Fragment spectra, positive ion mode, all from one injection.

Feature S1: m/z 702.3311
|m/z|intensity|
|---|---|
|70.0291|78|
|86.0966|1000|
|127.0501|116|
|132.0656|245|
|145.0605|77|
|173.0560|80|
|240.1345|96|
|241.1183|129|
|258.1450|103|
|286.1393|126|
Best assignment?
C29H48N7O13+; most likely C29H47N7O13 as [M+H]+. No structure assigned. Class: Carboxylic acids and derivatives. Confidence 0.96. RT 130 s.
Peak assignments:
286.1393 C12H20N3O5+
240.1345 C11H18N3O3+
173.0560 C6H9N2O4+
145.0605 C5H9N2O3+
132.0656 C5H10NO3+
127.0501 C5H7N2O2+
86.0966 C5H12N+
70.0291 C3H4NO+

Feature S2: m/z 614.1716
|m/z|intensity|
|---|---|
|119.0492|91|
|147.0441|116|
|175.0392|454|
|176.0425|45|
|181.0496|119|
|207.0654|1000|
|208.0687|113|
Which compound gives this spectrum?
Ion formula C26H32NO16+; adduct and structure open. Confidence 0.94. RT 134 s.
Peak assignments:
207.0654 C11H11O4+
181.0496 C9H9O4+
175.0392 C10H7O3+
147.0441 C9H7O2+
119.0492 C8H7O+

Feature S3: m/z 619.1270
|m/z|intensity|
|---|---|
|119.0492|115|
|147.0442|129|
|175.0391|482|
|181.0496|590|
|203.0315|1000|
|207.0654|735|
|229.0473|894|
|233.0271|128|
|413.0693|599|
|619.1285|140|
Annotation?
C26H28NaO16+; most likely C26H28O16 as [M+Na]+. No structure assigned. Class: Organooxygen compounds. Confidence 0.95. RT 134 s.
Peak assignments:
619.1285 C26H28NaO16+ precursor
233.0271 C6H10NaO8+
229.0473 C11H10NaO4+
207.0654 C11H11O4+
203.0315 C9H8NaO4+
181.0496 C9H9O4+
175.0391 C10H7O3+
147.0442 C9H7O2+
119.0492 C8H7O+
Structure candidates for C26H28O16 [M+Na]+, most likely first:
COc1cc(C=CC(=O)OC(C(=O)O)C(O)C(O)C(OC(=O)c2cc(OC)c(O)c(OC)c2)C(=O)O)cc(OC)c1O (in silico), p=0.15
something else, p=0.85

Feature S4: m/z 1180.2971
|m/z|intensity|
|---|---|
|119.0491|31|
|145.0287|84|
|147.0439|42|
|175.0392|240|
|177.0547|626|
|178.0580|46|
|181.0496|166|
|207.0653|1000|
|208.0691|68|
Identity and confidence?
Not annotated. RT 136 s.

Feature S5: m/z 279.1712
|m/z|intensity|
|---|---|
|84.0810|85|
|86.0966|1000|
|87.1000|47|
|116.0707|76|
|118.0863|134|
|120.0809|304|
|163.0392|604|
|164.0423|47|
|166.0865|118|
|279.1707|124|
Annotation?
Level 3: C15H22N2O3 | [M+H]+ | H-Leu-Phe-OH or isomer | CC(C)CC(N)C(=O)NC(Cc1ccccc1)C(=O)O. Belongs to Organic acids and derivatives / Carboxylic acids and derivatives. RT 136 s.
Peak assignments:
279.1707 C15H23N2O3+ precursor
166.0865 C9H12NO2+ (loss of C6H11NO)
120.0809 C8H10N+ (loss of C7H13NO3)
116.0707 C5H10NO2+ (loss of C10H13NO)
86.0966 C5H12N+ (loss of C10H11NO3)
84.0810 C5H10N+ (loss of C10H13NO3)

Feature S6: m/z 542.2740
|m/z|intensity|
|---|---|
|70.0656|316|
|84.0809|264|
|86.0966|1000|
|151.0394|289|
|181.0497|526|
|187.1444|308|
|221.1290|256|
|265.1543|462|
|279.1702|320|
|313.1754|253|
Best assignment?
C25H40N3O10+; most likely C25H39N3O10 as [M+H]+. No structure assigned. Confidence 0.92. RT 137 s.
Peak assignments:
313.1754 C15H25N2O5+
279.1702 C15H23N2O3+
265.1543 C14H21N2O3+
221.1290 C12H17N2O2+
187.1444 C9H19N2O2+
181.0497 C9H9O4+
151.0394 C8H7O3+
86.0966 C5H12N+
84.0809 C5H10N+
70.0656 C4H8N+
Structure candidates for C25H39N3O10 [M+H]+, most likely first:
CC(C)CC(NC(=O)C(NCC(=O)C(O)C(O)C(O)CO)C(C)O)C(=O)NC(Cc1ccccc1)C(=O)O (in silico), p=0.16
CCC(C)C(NC(=O)C(NCC(=O)C(O)C(O)C(O)CO)C(C)O)C(=O)NC(Cc1ccccc1)C(=O)O (in silico), p=0.03
something else, p=0.81

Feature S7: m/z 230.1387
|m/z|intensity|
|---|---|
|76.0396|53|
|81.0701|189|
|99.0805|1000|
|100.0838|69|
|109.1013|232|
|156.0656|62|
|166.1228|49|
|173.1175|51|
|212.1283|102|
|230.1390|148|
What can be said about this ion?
Ion formula C11H20NO4+; adduct and structure open. Confidence 1.00. RT 137 s.
Peak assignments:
230.1390 C11H20NO4+ precursor
212.1283 C11H18NO3+ (loss of H2O)
173.1175 C9H17O3+ (loss of C2H3NO)
166.1228 C10H16NO+ (loss of CH2O2 + H2O)
156.0656 C7H10NO3+ (loss of C4H10O)
109.1013 C8H13+ (loss of C3H7NO4)
99.0805 C6H11O+ (loss of C5H9NO3)
81.0701 C6H9+ (loss of C5H11NO4)
76.0396 C2H6NO2+ (loss of C9H14O2)

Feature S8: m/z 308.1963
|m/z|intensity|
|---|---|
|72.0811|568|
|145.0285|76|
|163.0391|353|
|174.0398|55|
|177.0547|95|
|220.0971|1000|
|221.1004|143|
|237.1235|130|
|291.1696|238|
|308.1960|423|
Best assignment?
Ion formula C16H26N3O3+; adduct and structure open. Confidence 1.00. RT 138 s.
Peak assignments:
308.1960 C16H26N3O3+ precursor
291.1696 C16H23N2O3+ (loss of NH3)
237.1235 C12H17N2O3+ (loss of C4H9N)
220.0971 C12H14NO3+ (loss of C4H12N2)
177.0547 C10H9O3+ (loss of C6H17N3)
163.0391 C9H7O3+ (loss of C7H19N3)
145.0285 C9H5O2+ (loss of C7H21N3O)
72.0811 C4H10N+

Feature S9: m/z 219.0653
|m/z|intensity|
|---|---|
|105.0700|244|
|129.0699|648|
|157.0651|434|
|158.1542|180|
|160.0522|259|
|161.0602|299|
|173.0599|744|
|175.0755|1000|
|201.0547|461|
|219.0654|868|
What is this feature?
Formula only (level 4): C12H10O4, [M+H]+. RT 139 s.
Peak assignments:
219.0654 C12H11O4+ precursor
201.0547 C12H9O3+ (loss of H2O)
175.0755 C11H11O2+ (loss of CO2)
173.0599 C11H9O2+ (loss of CH2O2)
161.0602 C10H9O2+ (loss of C2H2O2)
160.0522 C10H8O2+•
157.0651 C11H9O+ (loss of CH2O3)
129.0699 C10H9+ (loss of C2H2O4)
105.0700 C8H9+ (loss of C4H2O4)

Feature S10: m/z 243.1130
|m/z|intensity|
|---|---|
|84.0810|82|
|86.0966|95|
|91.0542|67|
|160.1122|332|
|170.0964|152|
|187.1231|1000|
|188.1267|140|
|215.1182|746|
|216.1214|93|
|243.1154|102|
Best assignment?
Ion formula C14H15N2O2+; adduct and structure open. Confidence 0.99. RT 140 s.
Peak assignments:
243.1154 C14H15N2O2+ precursor
215.1182 C13H15N2O+ (loss of CO)
187.1231 C12H15N2+ (loss of C2O2)
170.0964 C12H12N+ (loss of C2H3NO2)
160.1122 C11H14N+ (loss of C3HNO2)
91.0542 C7H7+ (loss of C7H8N2O2)
84.0810 C5H10N+ (loss of C9H5NO2)
Structure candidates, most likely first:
cyclo(6,7-en-Pro-Phe), O=C1NC(Cc2ccccc2)C(=O)N2CCC=C12 as [M+H]+, p=0.13
Penicillatide B, O=C1NC(O)(Cc2ccccc2)C(=O)N2CCCC12 as [M+H-H2O]+, p=0.03
something else, p=0.84

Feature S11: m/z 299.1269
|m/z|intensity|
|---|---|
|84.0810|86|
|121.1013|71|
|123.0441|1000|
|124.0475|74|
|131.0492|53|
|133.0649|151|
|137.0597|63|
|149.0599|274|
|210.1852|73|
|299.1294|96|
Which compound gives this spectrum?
Ion formula C18H19O4+; adduct and structure open. Confidence 1.00. RT 141 s.
Peak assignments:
299.1294 C18H19O4+ precursor
149.0599 C9H9O2+ (loss of C9H10O2)
137.0597 C8H9O2+ (loss of C10H10O2)
133.0649 C9H9O+ (loss of C9H10O3)
131.0492 C9H7O+ (loss of C9H12O3)
123.0441 C7H7O2+ (loss of C11H12O2)
Structure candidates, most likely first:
2',4'-Dihydroxy-3,7':4,8'-diepoxylign-7-ene, CC=Cc1ccc2c(c1)OC(c1ccc(O)cc1O)C(C)O2 as [M+H]+, p=0.33
OCC(Cc1ccc(O)c(O)c1)C(CO)Cc1ccc(O)c(O)c1 as [M+H-2H2O]+, p=0.07
something else, p=0.60

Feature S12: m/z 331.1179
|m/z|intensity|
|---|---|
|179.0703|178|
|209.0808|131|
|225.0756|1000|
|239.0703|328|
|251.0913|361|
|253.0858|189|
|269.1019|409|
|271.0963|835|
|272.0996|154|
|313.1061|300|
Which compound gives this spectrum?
Tentative composition C18H19O6+. Confidence 0.86. RT 141 s.
Peak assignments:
313.1061 C18H17O5+ (loss of H2O)
271.0963 C16H15O4+ (loss of C2H4O2)
253.0858 C16H13O3+ (loss of C2H6O3)
251.0913 C13H15O5+ (loss of C5H4O)
239.0703 C15H11O3+ (loss of C3H8O3)
225.0756 C11H13O5+ (loss of C7H6O)
209.0808 C11H13O4+ (loss of C7H6O2)
179.0703 C10H11O3+ (loss of C8H8O3)

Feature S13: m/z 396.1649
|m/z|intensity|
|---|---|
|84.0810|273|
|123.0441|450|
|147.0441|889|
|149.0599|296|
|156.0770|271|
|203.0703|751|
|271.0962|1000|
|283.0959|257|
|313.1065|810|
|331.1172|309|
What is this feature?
Ion formula C19H26NO8+; adduct and structure open. Confidence 0.99. RT 141 s.
Peak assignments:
331.1172 C18H19O6+ (loss of CH7NO2)
313.1065 C18H17O5+ (loss of CH9NO3)
283.0959 C17H15O4+ (loss of C2H11NO4)
271.0962 C16H15O4+ (loss of C3H11NO4)
203.0703 C12H11O3+ (loss of C7H15NO5)
149.0599 C9H9O2+
147.0441 C9H7O2+
123.0441 C7H7O2+

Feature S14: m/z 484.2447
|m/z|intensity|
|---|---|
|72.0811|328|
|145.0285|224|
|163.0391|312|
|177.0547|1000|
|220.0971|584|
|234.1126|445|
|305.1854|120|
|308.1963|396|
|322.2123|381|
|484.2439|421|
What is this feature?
Formula C26H33N3O6, ion [M+H]+. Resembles Caffeoyl,feruloyl-spermidine (COc1cc(C=CC(=O)NCCCCNCCCNC(=O)C=Cc2ccc(O)c(O)c2)ccc1O) but not peak for peak; possibly an isomer. Class: Cinnamic acids and derivatives. RT 142 s.
Peak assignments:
484.2439 C26H34N3O6+ precursor
322.2123 C17H28N3O3+ (loss of C9H6O3)
308.1963 C16H26N3O3+ (loss of C10H8O3)
220.0971 C12H14NO3+
177.0547 C10H9O3+
163.0391 C9H7O3+

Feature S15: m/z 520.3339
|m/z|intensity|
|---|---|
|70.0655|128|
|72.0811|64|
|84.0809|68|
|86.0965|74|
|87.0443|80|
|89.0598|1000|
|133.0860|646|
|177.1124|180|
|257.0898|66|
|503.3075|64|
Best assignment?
Ion formula C22H50NO12+; adduct and structure open. Class: Organooxygen compounds. Confidence 0.98. RT 142 s.
Peak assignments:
503.3075 C22H47O12+ (loss of NH3)
177.1124 C8H17O4+
133.0860 C6H13O3+
89.0598 C4H9O2+
87.0443 C4H7O2+

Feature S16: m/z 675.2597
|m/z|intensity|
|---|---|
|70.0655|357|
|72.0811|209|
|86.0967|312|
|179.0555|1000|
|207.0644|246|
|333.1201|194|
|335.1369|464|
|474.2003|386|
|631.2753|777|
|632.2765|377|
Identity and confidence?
Ion C28H44N4O13P+; neutral C28H43N4O13P, RDBE 10; structure open. RT 143 s.
Peak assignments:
631.2753 C27H44N4O11P+ (loss of CO2)
86.0967 C5H12N+
72.0811 C4H10N+
70.0655 C4H8N+

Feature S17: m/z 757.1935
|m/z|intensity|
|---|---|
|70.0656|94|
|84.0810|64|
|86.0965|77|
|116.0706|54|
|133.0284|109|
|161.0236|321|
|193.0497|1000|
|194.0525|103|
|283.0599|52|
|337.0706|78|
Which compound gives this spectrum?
Ion formula C36H37O18+; adduct and structure open. Confidence 0.99. RT 146 s.
Peak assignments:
337.0706 C19H13O6+
283.0599 C16H11O5+
193.0497 C10H9O4+
161.0236 C9H5O3+
133.0284 C8H5O2+

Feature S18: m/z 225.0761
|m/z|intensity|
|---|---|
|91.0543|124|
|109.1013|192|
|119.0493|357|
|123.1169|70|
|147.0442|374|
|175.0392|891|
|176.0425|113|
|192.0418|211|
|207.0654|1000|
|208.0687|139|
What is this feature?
[M+H]+ of Sinapic acid (C11H12O5); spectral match. c1c(C=CC(=O)O)cc(OC)c(O)c1OC Stereochemistry is not determined. Belongs to Phenylpropanoids and polyketides / Cinnamic acids and derivatives. RT 146 s.
Peak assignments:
207.0654 C11H11O4+ (loss of H2O)
192.0418 C10H8O4+•
175.0392 C10H7O3+ (loss of CH6O2)
147.0442 C9H7O2+ coumaroyl acylium
119.0493 C8H7O+ (loss of C3H6O4)
91.0543 C7H7+ benzyl/tropylium

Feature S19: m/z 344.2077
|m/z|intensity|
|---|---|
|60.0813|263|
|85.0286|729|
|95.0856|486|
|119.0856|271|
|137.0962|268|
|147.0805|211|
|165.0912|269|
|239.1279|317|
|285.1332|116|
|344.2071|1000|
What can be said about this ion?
Lipid: CAR 10:2;O2 (C17H29NO6, [M+H]+). The places of the oxygens and of any double bond are not determined. RT 147 s.
Peak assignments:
344.2071 C17H30NO6+ precursor
285.1332 C14H21O6+ (loss of C3H9N)
239.1279 C13H19O4+ (loss of C4H11NO2)
165.0912 C10H13O2+ (loss of C7H17NO4)
147.0805 C10H11O+ (loss of C7H19NO5)
137.0962 C9H13O+
119.0856 C9H11+
95.0856 C7H11+
85.0286 C4H5O2+
60.0813 C3H10N+

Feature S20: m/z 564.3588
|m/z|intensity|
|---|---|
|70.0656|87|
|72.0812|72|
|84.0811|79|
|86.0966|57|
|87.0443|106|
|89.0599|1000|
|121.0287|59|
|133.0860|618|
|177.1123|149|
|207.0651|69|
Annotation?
Ion formula C24H54NO13+; adduct and structure open. Class: Organooxygen compounds. Confidence 1.00. RT 147 s.
Peak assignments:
207.0651 C11H11O4+
177.1123 C8H17O4+
133.0860 C6H13O3+
121.0287 C7H5O2+
89.0599 C4H9O2+
87.0443 C4H7O2+

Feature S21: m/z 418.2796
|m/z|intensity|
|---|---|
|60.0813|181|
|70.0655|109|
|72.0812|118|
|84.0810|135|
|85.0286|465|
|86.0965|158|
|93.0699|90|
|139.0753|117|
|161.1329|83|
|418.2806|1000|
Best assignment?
C21H40NO7+; most likely C21H39NO7 as [M+H]+. No structure assigned. Confidence 0.90. RT 148 s.
Peak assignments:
418.2806 C21H40NO7+ precursor
161.1329 C12H17+
139.0753 C8H11O2+
93.0699 C7H9+
86.0965 C5H12N+
85.0286 C4H5O2+
84.0810 C5H10N+
72.0812 C4H10N+
70.0655 C4H8N+
60.0813 C3H10N+

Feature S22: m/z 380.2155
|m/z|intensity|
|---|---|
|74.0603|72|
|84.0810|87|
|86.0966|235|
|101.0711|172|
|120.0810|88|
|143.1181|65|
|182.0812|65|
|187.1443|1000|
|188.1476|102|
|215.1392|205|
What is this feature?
C19H30N3O5+; most likely C19H29N3O5 as [M+H]+. No structure assigned. Class: Polypeptides. Confidence 0.97. RT 148 s.
Peak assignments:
215.1392 C10H19N2O3+ (loss of C9H11NO2)
187.1443 C9H19N2O2+ (loss of C10H11NO3)
182.0812 C9H12NO3+ (loss of C10H18N2O2)
143.1181 C7H15N2O+
120.0810 C8H10N+
101.0711 C4H9N2O+
86.0966 C5H12N+
84.0810 C5H10N+
74.0603 C3H8NO+
Structure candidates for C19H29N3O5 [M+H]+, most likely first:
Thr-Ile-Phe, CCC(C)C(NC(=O)C(N)C(C)O)C(=O)NC(Cc1ccccc1)C(=O)O, p=0.44
Thr-Leu-Phe, CC(C)CC(NC(=O)C(N)C(C)O)C(=O)NC(Cc1ccccc1)C(=O)O, p=0.07
something else, p=0.49

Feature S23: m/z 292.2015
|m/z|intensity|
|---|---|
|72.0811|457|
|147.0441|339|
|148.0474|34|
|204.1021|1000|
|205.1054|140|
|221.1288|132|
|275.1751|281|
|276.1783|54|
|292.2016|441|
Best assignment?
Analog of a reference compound (NCCCCNCCCNC(=O)C=Cc1ccccc1); mass difference +15.9949, +O. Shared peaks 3, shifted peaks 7. Likely C16H25N3O2, observed as [M+H]+. Most simply an extra oxygen (hydroxylated or oxidized form), position undetermined. RT 150 s.
Peak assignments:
292.2016 C16H26N3O2+ precursor
275.1751 C16H23N2O2+ (loss of NH3)
221.1288 C12H17N2O2+ (loss of C4H9N)
204.1021 C12H14NO2+ (loss of C4H12N2)
147.0441 C9H7O2+ (loss of C7H19N3)
72.0811 C4H10N+

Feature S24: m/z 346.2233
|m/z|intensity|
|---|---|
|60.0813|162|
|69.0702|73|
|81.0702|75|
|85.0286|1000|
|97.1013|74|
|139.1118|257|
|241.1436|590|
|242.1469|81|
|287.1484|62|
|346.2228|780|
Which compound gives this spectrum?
acylcarnitine; CAR 10:1;O2; C17H31NO6; [M+H]+. Only the carbons, unsaturation and extra oxygens of the chain are known. RT 152 s.
Peak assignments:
346.2228 C17H32NO6+ precursor
287.1484 C14H23O6+ (loss of C3H9N)
241.1436 C13H21O4+ (loss of C4H11NO2)
139.1118 C9H15O+
97.1013 C7H13+
85.0286 C4H5O2+
81.0702 C6H9+
69.0702 C5H9+
60.0813 C3H10N+

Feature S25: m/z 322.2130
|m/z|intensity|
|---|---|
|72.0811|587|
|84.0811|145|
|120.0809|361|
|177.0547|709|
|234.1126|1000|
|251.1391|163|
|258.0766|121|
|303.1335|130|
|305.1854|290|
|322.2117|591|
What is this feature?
Ion formula C17H28N3O3+; adduct and structure open. Confidence 1.00. RT 153 s.
Peak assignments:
322.2117 C17H28N3O3+ precursor
305.1854 C17H25N2O3+ (loss of NH3)
251.1391 C13H19N2O3+ (loss of C4H9N)
234.1126 C13H16NO3+ (loss of C4H12N2)
177.0547 C10H9O3+ (loss of C7H19N3)
120.0809 C8H10N+
84.0811 C5H10N+
72.0811 C4H10N+

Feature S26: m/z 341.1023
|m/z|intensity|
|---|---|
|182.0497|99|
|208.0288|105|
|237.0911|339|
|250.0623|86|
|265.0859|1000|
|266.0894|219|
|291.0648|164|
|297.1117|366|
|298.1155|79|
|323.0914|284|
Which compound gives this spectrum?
C19H17O6+; most likely C19H16O6 as [M+H]+. No structure assigned. Confidence 0.96. RT 153 s.
Peak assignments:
323.0914 C19H15O5+ (loss of H2O)
297.1117 C18H17O4+ (loss of CO2)
291.0648 C18H11O4+ (loss of CH6O2)
265.0859 C17H13O3+ (loss of C2H4O3)
237.0911 C16H13O2+ (loss of C3H4O4)

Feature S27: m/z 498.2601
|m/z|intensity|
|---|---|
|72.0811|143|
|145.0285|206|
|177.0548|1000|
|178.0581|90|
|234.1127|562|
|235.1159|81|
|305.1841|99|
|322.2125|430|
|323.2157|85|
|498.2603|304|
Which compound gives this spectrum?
[M+H]+ of Di-feruloyl-spermidine (C27H35N3O6); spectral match. COc1cc(C=CC(=O)NCCCCNCCCNC(=O)C=Cc2ccc(O)c(OC)c2)ccc1O. (Benzenoids > Phenols). RT 156 s.
Peak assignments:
498.2603 C27H36N3O6+ precursor
322.2125 C17H28N3O3+ (loss of C10H8O3)
234.1127 C13H16NO3+ from *CCCNC(=O)C=Cc1ccc(O)c(OC)c1
177.0548 C10H9O3+ feruloyl acylium
145.0285 C9H5O2+

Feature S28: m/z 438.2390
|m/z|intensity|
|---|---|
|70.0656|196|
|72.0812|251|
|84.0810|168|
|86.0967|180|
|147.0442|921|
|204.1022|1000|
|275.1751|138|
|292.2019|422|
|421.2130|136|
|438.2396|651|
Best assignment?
Ion formula C25H32N3O4+; adduct and structure open. Confidence 1.00. RT 156 s.
Peak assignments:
438.2396 C25H32N3O4+ precursor
421.2130 C25H29N2O4+ (loss of NH3)
292.2019 C16H26N3O2+ (loss of C9H6O2)
275.1751 C16H23N2O2+ (loss of C9H9NO2)
204.1022 C12H14NO2+
147.0442 C9H7O2+
86.0967 C5H12N+
84.0810 C5H10N+
72.0812 C4H10N+
70.0656 C4H8N+

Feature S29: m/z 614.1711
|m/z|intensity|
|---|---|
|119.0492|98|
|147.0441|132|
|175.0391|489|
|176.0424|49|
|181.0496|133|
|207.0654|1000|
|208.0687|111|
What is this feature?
Ion formula C26H32NO16+; adduct and structure open. Confidence 0.94. RT 156 s.
Peak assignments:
207.0654 C11H11O4+
181.0496 C9H9O4+
175.0391 C10H7O3+
147.0441 C9H7O2+
119.0492 C8H7O+

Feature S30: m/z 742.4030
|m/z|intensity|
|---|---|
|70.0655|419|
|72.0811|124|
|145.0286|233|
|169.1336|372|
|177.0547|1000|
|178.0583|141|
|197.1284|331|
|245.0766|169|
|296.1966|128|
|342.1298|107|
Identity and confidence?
C33H56N7O12+; most likely C33H55N7O12 as [M+H]+. No structure assigned. Confidence 0.92. RT 156 s.
Peak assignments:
296.1966 C15H26N3O3+
245.0766 C9H13N2O6+
197.1284 C10H17N2O2+
177.0547 C10H9O3+
169.1336 C9H17N2O+
145.0286 C9H5O2+
72.0811 C4H10N+
70.0655 C4H8N+

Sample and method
Sample origin: Mus musculus
Mass spectrometer: Q Exactive
Preparation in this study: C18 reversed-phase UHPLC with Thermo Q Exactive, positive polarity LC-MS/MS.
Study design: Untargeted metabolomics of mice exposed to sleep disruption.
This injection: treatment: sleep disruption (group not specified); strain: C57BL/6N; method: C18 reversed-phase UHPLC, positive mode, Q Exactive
Dataset: ONR MouseStudy
Tags: Sleep disruption
